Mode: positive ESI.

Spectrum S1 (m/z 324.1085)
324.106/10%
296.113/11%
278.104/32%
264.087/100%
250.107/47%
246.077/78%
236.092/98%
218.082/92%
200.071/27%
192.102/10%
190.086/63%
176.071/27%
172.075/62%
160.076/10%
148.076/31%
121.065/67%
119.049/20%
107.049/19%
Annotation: C15H18NO7+; most likely C15H17NO7 as [M+H]+. No structure assigned. Likely class: Carboxylic acids and derivatives. Estimated probability 0.85. It comes off at 289 s.
Fragment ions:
- 107.049 C7H7O+
- 119.049 C8H7O+
- 121.065 C8H9O+
- 148.076 C9H10NO+
- 160.076 C10H10NO+
- 172.075 C11H10NO+
- 176.071 C10H10NO2+
- 190.086 C11H12NO2+
- 192.102 C11H14NO2+
- 200.071 C12H10NO2+
- 218.082 C12H12NO3+
- 236.092 C12H14NO4+
- 246.077 C13H12NO4+
- 250.107 C13H16NO4+
- 264.087 C13H14NO5+
- 278.104 C14H16NO5+
- 296.113 C14H18NO6+
- 324.106 C15H18NO7+ precursor

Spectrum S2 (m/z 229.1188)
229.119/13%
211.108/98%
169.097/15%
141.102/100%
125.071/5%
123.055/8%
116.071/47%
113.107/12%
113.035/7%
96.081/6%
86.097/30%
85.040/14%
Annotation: C10H17N2O4+; most likely C10H16N2O4 as [M+H]+. No structure assigned. Estimated probability 0.98. It comes off at 271 s.
Candidates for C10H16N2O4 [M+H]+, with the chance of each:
- CC(C)CC1NC(=O)C(CC(=O)O)NC1=O, p=0.23
- something else, p=0.77
Fragment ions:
- 85.040 C3H5N2O+
- 86.097 C5H12N+
- 96.081 C6H10N+
- 113.035 C4H5N2O2+
- 113.107 C6H13N2+
- 116.071 C5H10NO2+
- 123.055 C6H7N2O+
- 125.071 C6H9N2O+
- 141.102 C7H13N2O+
- 169.097 C8H13N2O2+
- 211.108 C10H15N2O3+
- 229.119 C10H17N2O4+ precursor

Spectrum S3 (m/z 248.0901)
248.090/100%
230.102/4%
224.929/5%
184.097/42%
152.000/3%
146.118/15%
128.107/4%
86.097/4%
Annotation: C11H15NNaO4+; most likely C11H15NO4 as [M+Na]+. No structure assigned. Another ion of the same compound would help confirm this. Estimated probability 0.90. It comes off at 277 s.
Fragment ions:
- 86.097 C5H12N+
- 128.107 C7H14NO+
- 184.097 C9H14NO3+
- 248.090 C11H15NNaO4+ precursor

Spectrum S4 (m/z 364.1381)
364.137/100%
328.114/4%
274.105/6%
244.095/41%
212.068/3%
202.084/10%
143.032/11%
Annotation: C16H23NNaO7+; most likely C16H23NO7 as [M+Na]+. No structure assigned. Estimated probability 0.95. It comes off at 292 s.
Candidates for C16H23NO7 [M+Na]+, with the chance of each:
- COc1cc(C=CCNC(C=O)C(O)C(O)C(O)CO)ccc1O, p=0.30
- COC(=O)C(Cc1ccccc1)NC(C=O)C(O)C(O)C(O)CO (in silico), p=0.09
- something else, p=0.61
Fragment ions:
- 143.032 C4H8NaO4+
- 202.084 C10H13NNaO2+
- 212.068 C11H11NNaO2+
- 244.095 C12H15NNaO3+
- 274.105 C13H17NNaO4+
- 364.137 C16H23NNaO7+ precursor

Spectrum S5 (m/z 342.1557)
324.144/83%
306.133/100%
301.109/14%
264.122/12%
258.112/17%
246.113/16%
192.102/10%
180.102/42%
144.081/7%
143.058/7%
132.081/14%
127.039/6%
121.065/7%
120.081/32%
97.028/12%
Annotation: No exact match. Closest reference: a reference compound, O=CC(NC(Cc1ccccc1)C(=O)O)C(O)C(O)C(O)CO ([M+H]+ 328.1391), shifted by +14.0157 (+CH2). Likely C16H23NO7, observed as [M+H]+. The scaffold is a hypothesis. It comes off at 297 s.
Fragment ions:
- 97.028 C5H5O2+
- 120.081 C8H10N+
- 121.065 C8H9O+
- 127.039 C6H7O3+
- 132.081 C9H10N+
- 144.081 C10H10N+
- 180.102 C10H14NO2+
- 192.102 C11H14NO2+
- 246.113 C14H16NO3+
- 258.112 C15H16NO3+
- 264.122 C14H18NO4+
- 306.133 C16H20NO5+
- 324.144 C16H22NO6+

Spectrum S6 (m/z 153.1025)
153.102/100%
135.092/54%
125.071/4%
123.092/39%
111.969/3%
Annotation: C8H13N2O+; most likely C8H12N2O as [M+H]+. No structure assigned. Estimated probability 0.95. It comes off at 268 s.
Candidates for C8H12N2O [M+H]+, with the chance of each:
- 2-(3,6-dimethylpyrazin-2-yl)ethanol, Cc1cnc(C)c(CCO)n1, p=0.30
- 2-(5,6-dimethylpyrazin-2-yl)ethanol, Cc1ncc(CCO)nc1C, p=0.07
- Cc1cnc(CCO)c(C)n1 (in silico), p=0.06
- something else, p=0.57
Fragment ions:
- 123.092 C7H11N2+
- 125.071 C6H9N2O+
- 135.092 C8H11N2+
- 153.102 C8H13N2O+ precursor

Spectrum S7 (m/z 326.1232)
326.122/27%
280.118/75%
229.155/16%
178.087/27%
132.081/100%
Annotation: C15H20NO7+; most likely C15H19NO7 as [M+H]+. No structure assigned. Estimated probability 0.96. It comes off at 295 s.
Fragment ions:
- 132.081 C9H10N+
- 178.087 C10H12NO2+
- 280.118 C14H18NO5+
- 326.122 C15H20NO7+ precursor

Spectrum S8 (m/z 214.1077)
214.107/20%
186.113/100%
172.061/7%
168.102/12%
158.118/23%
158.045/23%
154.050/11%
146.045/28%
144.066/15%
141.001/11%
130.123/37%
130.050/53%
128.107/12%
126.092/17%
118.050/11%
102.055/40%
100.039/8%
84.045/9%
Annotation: Ion formula C10H16NO4+; adduct and structure open. Estimated probability 0.99. It comes off at 271 s.
Fragment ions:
- 84.045 C4H6NO+
- 100.039 C4H6NO2+
- 102.055 C4H8NO2+
- 118.050 C4H8NO3+
- 126.092 C7H12NO+
- 128.107 C7H14NO+
- 130.050 C5H8NO3+
- 130.123 C7H16NO+
- 144.066 C6H10NO3+
- 146.045 C5H8NO4+
- 154.050 C7H8NO3+
- 158.045 C6H8NO4+
- 158.118 C8H16NO2+
- 168.102 C9H14NO2+
- 172.061 C7H10NO4+
- 186.113 C9H16NO3+
- 214.107 C10H16NO4+ precursor

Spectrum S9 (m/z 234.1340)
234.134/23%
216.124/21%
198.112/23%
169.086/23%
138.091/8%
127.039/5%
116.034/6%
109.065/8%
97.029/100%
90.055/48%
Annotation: C10H20NO5+; most likely C10H19NO5 as [M+H]+. No structure assigned. Estimated probability 0.93. It comes off at 272 s.
Fragment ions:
- 90.055 C3H8NO2+
- 97.029 C5H5O2+
- 109.065 C7H9O+
- 116.034 C4H6NO3+
- 127.039 C6H7O3+
- 138.091 C8H12NO+
- 169.086 C9H13O3+
- 198.112 C10H16NO3+
- 216.124 C10H18NO4+
- 234.134 C10H20NO5+ precursor

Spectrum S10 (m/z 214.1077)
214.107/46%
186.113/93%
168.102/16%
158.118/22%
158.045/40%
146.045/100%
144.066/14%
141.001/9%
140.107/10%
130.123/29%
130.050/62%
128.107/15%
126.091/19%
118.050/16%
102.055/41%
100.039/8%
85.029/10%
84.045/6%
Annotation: Ion formula C10H16NO4+; adduct and structure open. Estimated probability 0.99. It comes off at 292 s.
Fragment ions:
- 84.045 C4H6NO+
- 85.029 C4H5O2+
- 100.039 C4H6NO2+
- 102.055 C4H8NO2+
- 118.050 C4H8NO3+
- 126.091 C7H12NO+
- 128.107 C7H14NO+
- 130.050 C5H8NO3+
- 130.123 C7H16NO+
- 140.107 C8H14NO+
- 144.066 C6H10NO3+
- 146.045 C5H8NO4+
- 158.045 C6H8NO4+
- 158.118 C8H16NO2+
- 168.102 C9H14NO2+
- 186.113 C9H16NO3+
- 214.107 C10H16NO4+ precursor

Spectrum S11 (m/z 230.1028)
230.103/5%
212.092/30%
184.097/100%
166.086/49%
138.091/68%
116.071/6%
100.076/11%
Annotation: C10H16NO5+; most likely C10H15NO5 as [M+H]+. No structure assigned. Estimated probability 0.88. It comes off at 263 s.
Candidates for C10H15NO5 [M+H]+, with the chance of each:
- 2-(2-oxopiperidin-1-yl)pentanedioic acid, O=C(O)CCC(C(=O)O)N1CCCCC1=O, p=0.44
- CC(C)C(C(=O)O)N1C(=O)CCC1C(=O)O (in silico), p=0.08
- something else, p=0.48
Fragment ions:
- 100.076 C5H10NO+
- 116.071 C5H10NO2+
- 138.091 C8H12NO+
- 166.086 C9H12NO2+
- 184.097 C9H14NO3+
- 212.092 C10H14NO4+
- 230.103 C10H16NO5+ precursor

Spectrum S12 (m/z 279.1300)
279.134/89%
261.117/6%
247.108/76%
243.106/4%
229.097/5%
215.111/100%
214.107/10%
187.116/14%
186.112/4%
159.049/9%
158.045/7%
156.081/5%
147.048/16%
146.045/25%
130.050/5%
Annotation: No annotation. It comes off at 293 s.

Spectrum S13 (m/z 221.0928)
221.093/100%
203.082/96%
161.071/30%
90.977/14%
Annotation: C11H13N2O3+; most likely C11H12N2O3 as [M+H]+. No structure assigned. Estimated probability 0.93. It comes off at 261 s.
Candidates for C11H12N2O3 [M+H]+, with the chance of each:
- 3-(6-methoxy-1H-benzimidazol-2-yl)propanoic acid, COc1ccc2nc(CCC(=O)O)[nH]c2c1, p=0.10
- something else, p=0.90
Fragment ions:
- 161.071 C9H9N2O+
- 203.082 C11H11N2O2+
- 221.093 C11H13N2O3+ precursor

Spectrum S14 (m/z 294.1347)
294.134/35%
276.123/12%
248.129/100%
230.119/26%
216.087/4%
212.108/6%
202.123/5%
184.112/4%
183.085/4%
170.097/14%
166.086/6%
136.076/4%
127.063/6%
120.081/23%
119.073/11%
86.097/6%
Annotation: C15H20NO5+; most likely C15H19NO5 as [M+H]+. No structure assigned. Likely class: Carboxylic acids and derivatives. Estimated probability 0.95. It comes off at 286 s.
Fragment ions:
- 86.097 C5H12N+
- 119.073 C8H9N+•
- 120.081 C8H10N+
- 136.076 C8H10NO+
- 166.086 C9H12NO2+
- 170.097 C12H12N+
- 184.112 C13H14N+
- 202.123 C13H16NO+
- 212.108 C14H14NO+
- 216.087 C9H14NO5+
- 230.119 C14H16NO2+
- 248.129 C14H18NO3+
- 276.123 C15H18NO4+
- 294.134 C15H20NO5+ precursor

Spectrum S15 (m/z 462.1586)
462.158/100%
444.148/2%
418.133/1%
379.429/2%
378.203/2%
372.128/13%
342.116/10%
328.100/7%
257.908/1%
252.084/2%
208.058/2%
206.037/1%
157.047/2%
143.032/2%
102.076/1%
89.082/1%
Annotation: Unknown. It comes off at 269 s.

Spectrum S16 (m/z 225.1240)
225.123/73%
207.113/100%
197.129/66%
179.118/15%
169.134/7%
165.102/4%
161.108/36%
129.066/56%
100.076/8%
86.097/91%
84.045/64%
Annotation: Tentative composition C11H17N2O3+. Estimated probability 0.69. It comes off at 264 s.
Fragment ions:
- 84.045 C4H6NO+
- 86.097 C5H12N+
- 100.076 C5H10NO+
- 129.066 C5H9N2O2+
- 161.108 C10H13N2+
- 165.102 C9H13N2O+
- 169.134 C9H17N2O+
- 179.118 C10H15N2O+
- 197.129 C10H17N2O2+
- 207.113 C11H15N2O2+
- 225.123 C11H17N2O3+ precursor

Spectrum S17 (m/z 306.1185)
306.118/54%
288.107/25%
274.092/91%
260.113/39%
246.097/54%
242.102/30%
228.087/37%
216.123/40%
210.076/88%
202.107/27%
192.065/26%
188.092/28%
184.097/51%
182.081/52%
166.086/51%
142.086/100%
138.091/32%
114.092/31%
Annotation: Ion formula C12H20NO8+; adduct and structure open. Likely class: Carboxylic acids and derivatives. Estimated probability 1.00. It comes off at 284 s.
Fragment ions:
- 114.092 C6H12NO+
- 138.091 C8H12NO+
- 142.086 C7H12NO2+
- 166.086 C9H12NO2+
- 182.081 C9H12NO3+
- 184.097 C9H14NO3+
- 188.092 C8H14NO4+
- 192.065 C10H10NO3+
- 202.107 C9H16NO4+
- 210.076 C10H12NO4+
- 216.123 C10H18NO4+
- 228.087 C10H14NO5+
- 242.102 C11H16NO5+
- 246.097 C10H16NO6+
- 260.113 C11H18NO6+
- 274.092 C11H16NO7+
- 288.107 C12H18NO7+
- 306.118 C12H20NO8+ precursor

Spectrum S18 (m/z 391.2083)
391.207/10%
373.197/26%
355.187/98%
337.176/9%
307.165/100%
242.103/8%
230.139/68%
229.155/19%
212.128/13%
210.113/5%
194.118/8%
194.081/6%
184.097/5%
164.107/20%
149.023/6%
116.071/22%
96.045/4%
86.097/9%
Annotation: C17H31N2O8+; most likely C17H30N2O8 as [M+H]+. No structure assigned. Likely class: Carboxylic acids and derivatives. Estimated probability 0.99. It comes off at 278 s.
Candidates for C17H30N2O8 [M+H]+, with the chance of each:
- CC(C)CC(NCC(=O)C(O)C(O)C(O)CO)C(=O)N1CCCC1C(=O)O (in silico), p=0.15
- something else, p=0.85
Fragment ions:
- 86.097 C5H12N+
- 96.045 C5H6NO+
- 116.071 C5H10NO2+
- 149.023 C8H5O3+
- 164.107 C10H14NO+
- 184.097 C9H14NO3+
- 194.081 C10H12NO3+
- 194.118 C11H16NO2+
- 210.113 C11H16NO3+
- 212.128 C11H18NO3+
- 229.155 C11H21N2O3+
- 230.139 C11H20NO4+
- 242.103 C11H16NO5+
- 307.165 C16H23N2O4+
- 337.176 C17H25N2O5+
- 355.187 C17H27N2O6+
- 373.197 C17H29N2O7+
- 391.207 C17H31N2O8+ precursor

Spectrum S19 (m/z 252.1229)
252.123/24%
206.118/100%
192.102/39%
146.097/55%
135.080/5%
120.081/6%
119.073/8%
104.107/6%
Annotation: C13H18NO4+; most likely C13H17NO4 as [M+H]+. No structure assigned. Estimated probability 1.00. It comes off at 278 s.
Candidates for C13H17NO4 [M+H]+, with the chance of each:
- COC(=O)C(C)NC(Cc1ccccc1)C(=O)O (in silico), p=0.10
- 1-methyl hydrogen 3-phenyl-2(s),2'(s)-iminodipropionate, COC(=O)C(Cc1ccccc1)NC(C)C(=O)O, p=0.08
- CC(CC(=O)O)NC(Cc1ccccc1)C(=O)O (in silico), p=0.04
- something else, p=0.78
Fragment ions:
- 104.107 C5H14NO+
- 120.081 C8H10N+
- 135.080 C9H11O+
- 146.097 C10H12N+
- 192.102 C11H14NO2+
- 206.118 C12H16NO2+
- 252.123 C13H18NO4+ precursor

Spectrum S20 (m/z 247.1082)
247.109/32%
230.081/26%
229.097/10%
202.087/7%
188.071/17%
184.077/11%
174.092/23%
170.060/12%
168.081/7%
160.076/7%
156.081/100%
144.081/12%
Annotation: C13H15N2O3+; most likely C13H14N2O3 as [M+H]+. No structure assigned. Estimated probability 0.94. It comes off at 281 s.
Candidates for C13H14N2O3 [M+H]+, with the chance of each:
- O=C(O)C1Cc2c([nH]c3ccccc23)C(CO)N1, p=0.43
- 2-amino-5-(1H-indol-3-yl)-4-oxopentanoic acid, NC(CC(=O)Cc1c[nH]c2ccccc12)C(=O)O, p=0.04
- something else, p=0.53
Fragment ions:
- 144.081 C10H10N+
- 156.081 C11H10N+
- 160.076 C10H10NO+
- 168.081 C12H10N+
- 170.060 C11H8NO+
- 174.092 C11H12NO+
- 184.077 C12H10NO+
- 188.071 C11H10NO2+
- 202.087 C12H12NO2+
- 229.097 C13H13N2O2+
- 230.081 C13H12NO3+
- 247.109 C13H15N2O3+ precursor

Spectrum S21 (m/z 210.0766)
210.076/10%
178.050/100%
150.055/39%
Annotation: Ion formula C10H12NO4+; adduct and structure open. Estimated probability 0.99. It comes off at 275 s.
Fragment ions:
- 150.055 C8H8NO2+
- 178.050 C9H8NO3+
- 210.076 C10H12NO4+ precursor

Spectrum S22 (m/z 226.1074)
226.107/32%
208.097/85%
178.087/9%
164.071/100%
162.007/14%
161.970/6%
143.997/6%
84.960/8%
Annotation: C11H16NO4+; most likely C11H15NO4 as [M+H]+. No structure assigned. Estimated probability 0.98. It comes off at 269 s.
Fragment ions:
- 164.071 C9H10NO2+
- 178.087 C10H12NO2+
- 208.097 C11H14NO3+
- 226.107 C11H16NO4+ precursor

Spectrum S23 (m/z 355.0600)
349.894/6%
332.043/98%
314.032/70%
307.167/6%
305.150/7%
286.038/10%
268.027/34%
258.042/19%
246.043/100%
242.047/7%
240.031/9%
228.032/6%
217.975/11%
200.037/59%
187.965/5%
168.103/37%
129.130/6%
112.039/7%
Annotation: No annotation. It comes off at 297 s.

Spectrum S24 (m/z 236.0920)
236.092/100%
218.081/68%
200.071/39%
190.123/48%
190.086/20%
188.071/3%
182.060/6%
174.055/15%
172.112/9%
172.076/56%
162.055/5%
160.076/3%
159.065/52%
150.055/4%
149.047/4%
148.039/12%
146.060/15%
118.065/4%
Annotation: C12H14NO4+; most likely C12H13NO4 as [M+H]+. No structure assigned. Estimated probability 0.75. It comes off at 281 s.
Fragment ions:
- 118.065 C8H8N+
- 146.060 C9H8NO+
- 148.039 C8H6NO2+
- 150.055 C8H8NO2+
- 159.065 C7H11O4+
- 160.076 C10H10NO+
- 162.055 C9H8NO2+
- 172.076 C11H10NO+
- 174.055 C10H8NO2+
- 182.060 C12H8NO+
- 188.071 C11H10NO2+
- 190.086 C11H12NO2+
- 200.071 C12H10NO2+
- 218.081 C12H12NO3+
- 236.092 C12H14NO4+ precursor

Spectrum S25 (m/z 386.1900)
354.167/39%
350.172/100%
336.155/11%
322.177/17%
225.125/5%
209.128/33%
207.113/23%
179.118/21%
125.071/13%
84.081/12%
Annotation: Unknown. It comes off at 298 s.

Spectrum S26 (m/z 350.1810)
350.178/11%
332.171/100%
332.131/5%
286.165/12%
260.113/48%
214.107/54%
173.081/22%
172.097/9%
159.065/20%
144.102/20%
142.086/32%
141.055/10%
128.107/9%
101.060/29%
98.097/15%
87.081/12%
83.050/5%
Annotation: C15H28NO8+; most likely C15H27NO8 as [M+H]+. No structure assigned. Estimated probability 0.93. It comes off at 280 s.
Fragment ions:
- 83.050 C5H7O+
- 87.081 C5H11O+
- 98.097 C6H12N+
- 101.060 C5H9O2+
- 128.107 C7H14NO+
- 141.055 C7H9O3+
- 142.086 C7H12NO2+
- 144.102 C7H14NO2+
- 159.065 C7H11O4+
- 172.097 C8H14NO3+
- 173.081 C8H13O4+
- 214.107 C10H16NO4+
- 260.113 C11H18NO6+
- 286.165 C14H24NO5+
- 332.171 C15H26NO7+
- 350.178 C15H28NO8+ precursor

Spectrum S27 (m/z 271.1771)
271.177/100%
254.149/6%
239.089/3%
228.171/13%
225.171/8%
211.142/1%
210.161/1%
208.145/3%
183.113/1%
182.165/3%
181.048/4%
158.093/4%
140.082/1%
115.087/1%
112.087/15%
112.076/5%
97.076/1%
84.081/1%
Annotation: C12H23N4O3+; most likely C12H22N4O3 as [M+H]+. No structure assigned. Estimated probability 0.84. It comes off at 283 s.
Fragment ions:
- 84.081 C5H10N+
- 97.076 C5H9N2+
- 112.076 C6H10NO+
- 112.087 C5H10N3+
- 115.087 C5H11N2O+
- 140.082 C6H10N3O+
- 158.093 C6H12N3O2+
- 182.165 C10H20N3+
- 183.113 C9H15N2O2+
- 208.145 C11H18N3O+
- 210.161 C11H20N3O+
- 225.171 C11H21N4O+
- 228.171 C11H22N3O2+
- 254.149 C12H20N3O3+
- 271.177 C12H23N4O3+ precursor

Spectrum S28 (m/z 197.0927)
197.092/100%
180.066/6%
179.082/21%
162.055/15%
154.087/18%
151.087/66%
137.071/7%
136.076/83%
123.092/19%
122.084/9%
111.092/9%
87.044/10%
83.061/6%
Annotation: Ion formula C9H13N2O3+; adduct and structure open. Estimated probability 1.00. It comes off at 262 s.
Fragment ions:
- 83.061 C4H7N2+
- 87.044 C4H7O2+
- 111.092 C6H11N2+
- 122.084 C7H10N2+•
- 123.092 C7H11N2+
- 136.076 C8H10NO+
- 137.071 C7H9N2O+
- 151.087 C8H11N2O+
- 154.087 C8H12NO2+
- 162.055 C9H8NO2+
- 179.082 C9H11N2O2+
- 180.066 C9H10NO3+
- 197.092 C9H13N2O3+ precursor

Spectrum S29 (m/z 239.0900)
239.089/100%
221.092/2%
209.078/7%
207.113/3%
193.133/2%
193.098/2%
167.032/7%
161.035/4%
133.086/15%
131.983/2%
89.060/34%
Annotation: No confident match or formula. It comes off at 276 s.

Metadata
Organism: Fusarium culmorum and Serratia plymuthica
MS platform: Q-Exactive
Preparation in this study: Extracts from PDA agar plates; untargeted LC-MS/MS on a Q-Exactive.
Medium: PDA agar
Treatment: co-culture interaction zone
Study: Fusarium - Serratia Interaction
